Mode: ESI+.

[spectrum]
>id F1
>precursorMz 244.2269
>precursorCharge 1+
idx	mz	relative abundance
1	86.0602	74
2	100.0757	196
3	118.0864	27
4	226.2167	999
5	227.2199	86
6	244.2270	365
Peaks explained: 226.2167 C14H28NO+, 100.0757 C5H10NO+, 86.0602 C4H8NO+. Likely formula C14H29NO2 ([M+H]+, ion C14H30NO2+). Confidence 0.95. tR 262 s.

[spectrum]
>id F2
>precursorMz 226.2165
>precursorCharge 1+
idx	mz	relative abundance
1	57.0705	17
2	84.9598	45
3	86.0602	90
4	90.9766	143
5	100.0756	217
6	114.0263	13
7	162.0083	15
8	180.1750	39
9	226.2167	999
Ion formula C14H28NO+; adduct and structure open. Another ion of the same compound would help confirm this. Confidence 0.98. tR 262 s.

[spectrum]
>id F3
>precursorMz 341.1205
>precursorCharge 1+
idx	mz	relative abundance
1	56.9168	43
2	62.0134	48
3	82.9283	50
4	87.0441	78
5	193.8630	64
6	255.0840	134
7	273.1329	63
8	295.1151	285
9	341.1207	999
Assigned ions: 295.1151 C13H20NaO6+, 273.1329 C13H21O6+, 255.0840 C10H16NaO6+, 87.0441 C4H7O2+. Likely formula C14H22O8 ([M+Na]+, ion C14H22NaO8+). Confidence 0.96. tR 275 s.
Chance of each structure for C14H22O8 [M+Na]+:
  O=COCCCOC(=O)CCCCC(=O)OCCCOC=O (in silico), p=7%
  CC(COC(=O)CCCCC(=O)OCC(C)OC=O)OC=O (in silico), p=4%
  something else, p=89%

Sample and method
Instrument: Q Exactive
Run type: blank
Title: ONR Primary - Rat - fecal
Keywords: ONR, Stool, metabolomics, sleep, GNPS
Accession: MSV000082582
